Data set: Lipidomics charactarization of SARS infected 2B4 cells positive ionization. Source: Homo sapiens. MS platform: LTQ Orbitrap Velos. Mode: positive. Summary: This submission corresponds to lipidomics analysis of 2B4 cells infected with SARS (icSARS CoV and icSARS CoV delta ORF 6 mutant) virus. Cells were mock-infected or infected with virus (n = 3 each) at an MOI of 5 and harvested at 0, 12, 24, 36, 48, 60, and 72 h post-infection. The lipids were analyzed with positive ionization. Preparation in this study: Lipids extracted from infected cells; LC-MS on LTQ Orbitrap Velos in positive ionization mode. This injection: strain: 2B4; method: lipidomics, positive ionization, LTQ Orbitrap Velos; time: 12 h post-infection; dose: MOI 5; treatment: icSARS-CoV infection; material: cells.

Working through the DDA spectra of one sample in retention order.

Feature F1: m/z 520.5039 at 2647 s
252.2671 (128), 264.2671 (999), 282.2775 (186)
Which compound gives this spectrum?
ceramide; Cer 18:1;O2/16:0; C34H67NO3; [M+H-H2O]+.
Peak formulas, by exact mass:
- 282.2775 C18H36NO+
- 264.2671 C18H34N+
- 252.2671 C17H34N+

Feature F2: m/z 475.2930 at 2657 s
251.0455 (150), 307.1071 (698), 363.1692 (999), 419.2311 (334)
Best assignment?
Ion C28H44O4P+, likely [M+H]+ of C28H43O4P; structure open.
Chance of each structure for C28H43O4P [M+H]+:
- bis(2,4-ditert-butylphenyl) hydrogen phosphate, CC(C)(C)c1ccc(OP(=O)(O)Oc2ccc(C(C)(C)C)cc2C(C)(C)C)c(C(C)(C)C)c1 (36%)
- none of these (64%)
Peak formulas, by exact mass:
- 419.2311 C24H36O4P+ (C4H8 lost)
- 363.1692 C20H28O4P+
- 307.1071 C16H20O4P+
- 251.0455 C12H12O4P+

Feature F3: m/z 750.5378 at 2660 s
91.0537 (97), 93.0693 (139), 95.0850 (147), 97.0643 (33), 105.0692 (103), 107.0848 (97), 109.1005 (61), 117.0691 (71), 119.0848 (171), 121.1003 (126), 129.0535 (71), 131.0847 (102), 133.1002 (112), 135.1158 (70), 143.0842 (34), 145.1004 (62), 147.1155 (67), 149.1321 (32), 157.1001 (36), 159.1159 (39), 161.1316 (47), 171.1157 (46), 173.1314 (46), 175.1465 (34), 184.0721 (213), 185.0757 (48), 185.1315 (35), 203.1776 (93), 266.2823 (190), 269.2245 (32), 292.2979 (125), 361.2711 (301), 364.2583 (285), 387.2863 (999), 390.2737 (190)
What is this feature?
Composition C43H77NO7P+; not identified further.
Peak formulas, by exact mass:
- 390.2737 C20H41NO4P+
- 387.2863 C25H39O3+
- 364.2583 C18H39NO4P+
- 361.2711 C23H37O3+
- 292.2979 C20H38N+
- 266.2823 C18H36N+
- 203.1776 C15H23+
- 184.0721 C5H15NO4P+
- 173.1314 C13H17+
- 171.1157 C13H15+
- 161.1316 C12H17+
- 147.1155 C11H15+
- 145.1004 C11H13+
- 135.1158 C10H15+
- 133.1002 C10H13+
- 131.0847 C10H11+
- 129.0535 C6H9O3+
- 121.1003 C9H13+
- 119.0848 C9H11+
- 117.0691 C9H9+
- 109.1005 C8H13+
- 107.0848 C8H11+
- 105.0692 C8H9+
- 95.0850 C7H11+
- 93.0693 C7H9+
- 91.0537 C7H7+

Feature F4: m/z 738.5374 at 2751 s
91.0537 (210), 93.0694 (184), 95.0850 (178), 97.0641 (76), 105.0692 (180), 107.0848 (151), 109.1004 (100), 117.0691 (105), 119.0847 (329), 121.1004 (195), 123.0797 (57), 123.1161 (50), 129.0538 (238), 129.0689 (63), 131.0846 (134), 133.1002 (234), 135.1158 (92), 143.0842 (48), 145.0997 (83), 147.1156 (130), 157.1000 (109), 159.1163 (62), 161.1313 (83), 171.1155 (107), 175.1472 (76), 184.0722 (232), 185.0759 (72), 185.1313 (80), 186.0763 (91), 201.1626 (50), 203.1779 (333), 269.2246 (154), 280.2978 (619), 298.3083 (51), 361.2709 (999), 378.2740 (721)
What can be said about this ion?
Composition C42H77NO7P+; not identified further. Likely class: Glycerophospholipids.
Peak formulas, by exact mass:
- 378.2740 C19H41NO4P+
- 361.2709 C23H37O3+
- 298.3083 C19H40NO+
- 280.2978 C19H38N+
- 269.2246 C20H29+
- 203.1779 C15H23+
- 201.1626 C15H21+
- 185.1313 C14H17+
- 184.0722 C5H15NO4P+
- 175.1472 C13H19+
- 171.1155 C13H15+
- 161.1313 C12H17+
- 159.1163 C12H15+
- 157.1000 C12H13+
- 147.1156 C11H15+
- 145.0997 C11H13+
- 143.0842 C11H11+
- 135.1158 C10H15+
- 133.1002 C10H13+
- 131.0846 C10H11+
- 129.0689 C10H9+
- 129.0538 C6H9O3+
- 123.1161 C9H15+
- 123.0797 C8H11O+
- 121.1004 C9H13+
- 119.0847 C9H11+
- 117.0691 C9H9+
- 109.1004 C8H13+
- 107.0848 C8H11+
- 105.0692 C8H9+
- 97.0641 C6H9O+
- 95.0850 C7H11+
- 93.0694 C7H9+
- 91.0537 C7H7+

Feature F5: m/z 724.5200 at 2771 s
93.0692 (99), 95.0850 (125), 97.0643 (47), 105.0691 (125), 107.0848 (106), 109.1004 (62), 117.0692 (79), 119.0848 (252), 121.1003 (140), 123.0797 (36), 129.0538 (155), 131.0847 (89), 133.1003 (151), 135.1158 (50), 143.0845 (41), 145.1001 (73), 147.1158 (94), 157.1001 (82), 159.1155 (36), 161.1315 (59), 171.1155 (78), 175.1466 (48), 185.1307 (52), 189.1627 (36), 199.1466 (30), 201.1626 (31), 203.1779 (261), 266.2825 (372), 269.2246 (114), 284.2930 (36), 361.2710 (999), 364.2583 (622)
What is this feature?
Composition C41H75NO7P+; not identified further. Likely class: Glycerophospholipids.
Peak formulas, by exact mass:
- 364.2583 C18H39NO4P+
- 361.2710 C23H37O3+
- 269.2246 C20H29+
- 266.2825 C18H36N+
- 203.1779 C15H23+
- 185.1307 C14H17+
- 175.1466 C13H19+
- 171.1155 C13H15+
- 161.1315 C12H17+
- 157.1001 C12H13+
- 147.1158 C11H15+
- 145.1001 C11H13+
- 143.0845 C11H11+
- 135.1158 C10H15+
- 133.1003 C10H13+
- 131.0847 C10H11+
- 129.0538 C6H9O3+
- 121.1003 C9H13+
- 119.0848 C9H11+
- 117.0692 C9H9+
- 109.1004 C8H13+
- 107.0848 C8H11+
- 105.0691 C8H9+
- 97.0643 C6H9O+
- 95.0850 C7H11+
- 93.0692 C7H9+

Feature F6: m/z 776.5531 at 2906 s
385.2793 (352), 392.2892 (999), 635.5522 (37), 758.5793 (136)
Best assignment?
Composition C45H79NO7P+; not identified further.
Peak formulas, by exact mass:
- 392.2892 C20H43NO4P+

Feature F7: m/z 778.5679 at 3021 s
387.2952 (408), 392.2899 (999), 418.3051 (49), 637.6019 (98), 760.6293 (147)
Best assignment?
Composition C45H81NO7P+; not identified further.
Peak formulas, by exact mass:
- 418.3051 C22H45NO4P+
- 392.2899 C20H43NO4P+

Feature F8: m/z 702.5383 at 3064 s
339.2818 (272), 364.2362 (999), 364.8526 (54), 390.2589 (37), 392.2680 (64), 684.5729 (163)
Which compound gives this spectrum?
Composition C39H77NO7P+; not identified further.
